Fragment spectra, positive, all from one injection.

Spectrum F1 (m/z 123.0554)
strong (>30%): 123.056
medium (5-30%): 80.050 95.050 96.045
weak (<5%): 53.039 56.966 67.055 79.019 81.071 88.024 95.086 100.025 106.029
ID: C6H6N2O, [M+H]+: Nicotinamide or an isomer (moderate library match). N=C(O)c1cccnc1 The isomer Isonicotinamide (NC(=O)c1ccncc1) fits about as well. Belongs to Organoheterocyclic compounds > Pyridines and derivatives. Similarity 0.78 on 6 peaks. RT = 6.4 min.
Peak formulas, by exact mass: m/z 53.039 C4H5+ loss of C2H2N2O; m/z 80.050 C5H6N+ loss of HNCO; m/z 96.045 C5H6NO+ loss of HCN; m/z 106.029 C6H4NO+ loss of NH3; m/z 123.056 precursor

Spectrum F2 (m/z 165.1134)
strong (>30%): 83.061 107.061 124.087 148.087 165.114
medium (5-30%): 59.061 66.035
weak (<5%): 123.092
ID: Ion formula C8H13N4+; adduct and structure open. RT = 5.5 min.
Peak formulas, by exact mass: m/z 59.061 C2H7N2+ loss of C6H6N2; m/z 66.035 C4H4N+ loss of C4H9N3; m/z 83.061 C4H7N2+ loss of C4H6N2; m/z 107.061 C6H7N2+ loss of C2H6N2; m/z 123.092 C7H11N2+ loss of CH2N2; m/z 124.087 C6H10N3+ loss of C2H3N; m/z 148.087 C8H10N3+ loss of NH3; m/z 165.114 precursor

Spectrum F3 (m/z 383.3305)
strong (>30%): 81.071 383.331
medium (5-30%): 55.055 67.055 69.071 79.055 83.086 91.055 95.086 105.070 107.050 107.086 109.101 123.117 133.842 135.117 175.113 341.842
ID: Ion formula C27H43O+; adduct and structure open. Likely class: Steroids and steroid derivatives. RT = 6.7 min.
Structure candidates for C27H42O [M+H]+, most likely first: CC(C)CCCC(C)C1CCC2C3CCC4=CC(=O)C=CC4(C)C3CCC12C, p=0.15; 3,5-cholestadien-7-one, CC(C)CCCC(C)C1CCC2C3C(=O)C=C4C=CCCC4(C)C3CCC12C, p=0.11; other, p=0.74
Peak formulas, by exact mass: m/z 55.055 C4H7+; m/z 67.055 C5H7+; m/z 69.071 C5H9+; m/z 79.055 C6H7+; m/z 81.071 C6H9+; m/z 83.086 C6H11+; m/z 91.055 C7H7+; m/z 95.086 C7H11+; m/z 105.070 C8H9+; m/z 107.050 C7H7O+; m/z 107.086 C8H11+; m/z 109.101 C8H13+; m/z 123.117 C9H15+; m/z 135.117 C10H15+; m/z 175.113 C12H15O+; m/z 383.331 precursor

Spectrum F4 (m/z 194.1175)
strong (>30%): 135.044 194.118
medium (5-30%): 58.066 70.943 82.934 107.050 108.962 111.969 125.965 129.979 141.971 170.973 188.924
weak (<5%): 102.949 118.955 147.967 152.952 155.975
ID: Ion formula C11H16NO2+; adduct and structure open. RT = 6.2 min.
Structure candidates for C11H16NO2 [M]+, most likely first: (4-carboxyphenyl)methyl-trimethylazanium, C[N+](C)(C)Cc1ccc(C(=O)O)cc1, p=0.49; other, p=0.51
Peak formulas, by exact mass: m/z 58.066 C3H8N+ loss of C8H8O2; m/z 107.050 C7H7O+ loss of C4H9NO; m/z 135.044 C8H7O2+ loss of C3H9N; m/z 194.118 precursor

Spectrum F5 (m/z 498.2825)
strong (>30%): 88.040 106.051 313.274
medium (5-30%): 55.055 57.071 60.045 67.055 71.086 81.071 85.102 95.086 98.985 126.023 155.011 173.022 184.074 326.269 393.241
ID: [M+H]+ of LPS 16:0, C22H44NO9P. RT = 5.7 min.
Peak formulas, by exact mass: m/z 55.055 C4H7+; m/z 57.071 C4H9+; m/z 60.045 C2H6NO+; m/z 67.055 C5H7+; m/z 71.086 C5H11+; m/z 81.071 C6H9+; m/z 85.102 C6H13+; m/z 88.040 C3H6NO2+; m/z 95.086 C7H11+; m/z 98.985 H4O4P+; m/z 106.051 C3H8NO3+; m/z 155.011 C3H8O5P+; m/z 173.022 C3H10O6P+; m/z 184.074 C5H15NO4P+; m/z 313.274 C19H37O3+ loss of C3H8NO6P; m/z 393.241 C19H38O6P+ loss of C3H7NO3

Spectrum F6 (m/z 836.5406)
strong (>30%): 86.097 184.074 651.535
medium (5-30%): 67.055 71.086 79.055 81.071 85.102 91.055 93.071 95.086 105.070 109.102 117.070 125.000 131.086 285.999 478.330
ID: Likely formula C46H78NO10P ([M+H]+, ion C46H79NO10P+). Likely class: Glycerophospholipids. RT = 5.7 min.
Peak formulas, by exact mass: m/z 67.055 C5H7+; m/z 71.086 C5H11+; m/z 79.055 C6H7+; m/z 81.071 C6H9+; m/z 85.102 C6H13+; m/z 86.097 C5H12N+; m/z 91.055 C7H7+; m/z 93.071 C7H9+; m/z 95.086 C7H11+; m/z 105.070 C8H9+; m/z 109.102 C8H13+; m/z 117.070 C9H9+; m/z 125.000 C2H6O4P+; m/z 131.086 C10H11+; m/z 184.074 C5H15NO4P+; m/z 478.330 C24H49NO6P+

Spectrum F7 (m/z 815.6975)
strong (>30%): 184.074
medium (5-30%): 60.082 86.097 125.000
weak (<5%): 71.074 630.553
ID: Fragments are those of a sphingomyelin. Mass fits SM 42:1;O2, C47H95N2O6P, as [M+H]+. Only the total of carbons and double bonds is known. RT = 5.5 min.
Peak formulas, by exact mass: m/z 60.082 C3H10N+; m/z 86.097 C5H12N+; m/z 125.000 C2H6O4P+; m/z 184.074 C5H15NO4P+

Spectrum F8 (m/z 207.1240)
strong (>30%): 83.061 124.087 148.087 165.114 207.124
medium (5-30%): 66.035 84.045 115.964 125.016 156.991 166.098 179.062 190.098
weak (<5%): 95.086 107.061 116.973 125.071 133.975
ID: Ion formula C10H15N4O+; adduct and structure open. RT = 5.5 min.
Peak formulas, by exact mass: m/z 66.035 C4H4N+ loss of C6H11N3O; m/z 83.061 C4H7N2+ loss of C6H8N2O; m/z 84.045 C4H6NO+ loss of C6H9N3; m/z 107.061 C6H7N2+ loss of C4H8N2O; m/z 124.087 C6H10N3+ loss of C4H5NO; m/z 125.071 C6H9N2O+ loss of C4H6N2; m/z 148.087 C8H10N3+ loss of C2H5NO; m/z 165.114 C8H13N4+ loss of C2H2O; m/z 166.098 C8H12N3O+ loss of C2H3N; m/z 190.098 C10H12N3O+ loss of NH3; m/z 207.124 precursor

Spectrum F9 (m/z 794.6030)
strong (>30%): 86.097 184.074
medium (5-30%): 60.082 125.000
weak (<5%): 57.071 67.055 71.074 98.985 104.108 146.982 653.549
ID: [M+H]+ of PC O-38:5, C46H84NO7P. RT = 5.6 min.
Peak formulas, by exact mass: m/z 60.082 C3H10N+; m/z 86.097 C5H12N+; m/z 125.000 C2H6O4P+; m/z 184.074 C5H15NO4P+; m/z 653.549 C36H78O7P+ loss of C10H7N

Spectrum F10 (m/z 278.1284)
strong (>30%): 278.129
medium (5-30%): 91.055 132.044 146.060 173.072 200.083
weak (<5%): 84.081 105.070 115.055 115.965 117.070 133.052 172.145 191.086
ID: Coelenteramine, Nc1ncc(-c2ccc(O)cc2)nc1Cc1ccccc1 or a close isomer (C17H15N3O, [M+H]+). RT = 5.8 min.
Structure candidates for C17H15N3O [M+H]+, most likely first: Coelenteramine, Nc1ncc(-c2ccc(O)cc2)nc1Cc1ccccc1, p=0.42; other, p=0.58
Peak formulas, by exact mass: m/z 84.081 C5H10N+ loss of C12H6N2O; m/z 91.055 C7H7+ loss of C10H9N3O; m/z 105.070 C8H9+ loss of C9H7N3O; m/z 115.055 C9H7+ loss of C8H9N3O; m/z 117.070 C9H9+ loss of C8H7N3O; m/z 132.044 C8H6NO+ loss of C9H10N2; m/z 133.052 C8H7NO+•; m/z 146.060 C9H8NO+ loss of C8H8N2; m/z 173.072 C10H9N2O+ loss of C7H7N; m/z 191.086 C15H11+ loss of C2H5N3O; m/z 200.083 C11H10N3O+ loss of C6H6; m/z 278.129 precursor

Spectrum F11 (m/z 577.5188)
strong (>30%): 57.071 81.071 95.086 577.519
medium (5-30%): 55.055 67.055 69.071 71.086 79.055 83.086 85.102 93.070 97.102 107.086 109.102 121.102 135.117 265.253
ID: Best ion formula, uncertain: C37H69O4+. RT = 5.7 min.
Peak formulas, by exact mass: m/z 55.055 C4H7+; m/z 57.071 C4H9+; m/z 67.055 C5H7+; m/z 69.071 C5H9+; m/z 71.086 C5H11+; m/z 79.055 C6H7+; m/z 81.071 C6H9+; m/z 83.086 C6H11+; m/z 85.102 C6H13+; m/z 93.070 C7H9+; m/z 95.086 C7H11+; m/z 97.102 C7H13+; m/z 107.086 C8H11+; m/z 109.102 C8H13+; m/z 121.102 C9H13+; m/z 135.117 C10H15+; m/z 265.253 C18H33O+; m/z 577.519 precursor

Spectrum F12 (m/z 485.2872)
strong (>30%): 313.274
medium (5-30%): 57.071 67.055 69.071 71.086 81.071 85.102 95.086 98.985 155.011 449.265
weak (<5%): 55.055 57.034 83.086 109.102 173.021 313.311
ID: [M+H]+ of LPG 16:0, C22H45O9P. RT = 5.7 min.
Peak formulas, by exact mass: m/z 57.034 C3H5O+; m/z 57.071 C4H9+; m/z 67.055 C5H7+; m/z 69.071 C5H9+; m/z 71.086 C5H11+; m/z 81.071 C6H9+; m/z 83.086 C6H11+; m/z 85.102 C6H13+; m/z 95.086 C7H11+; m/z 98.985 H4O4P+; m/z 109.102 C8H13+; m/z 155.011 C3H8O5P+; m/z 313.274 C19H37O3+ loss of C3H9O6P; m/z 313.311 C20H41O2+ loss of C2H5O7P

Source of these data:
Species: Mus musculus
Instrument: Q Exactive Plus
This injection: material: lung tissue; treatment: uninfected control; health: healthy; latitude and longitude as deposited: 35.19 N, 97.44 W; extract: methanol-water then dichloromethane-methanol; method: C8 reverse phase, positive polarity, ddMS2, Q Exactive Plus
Dataset: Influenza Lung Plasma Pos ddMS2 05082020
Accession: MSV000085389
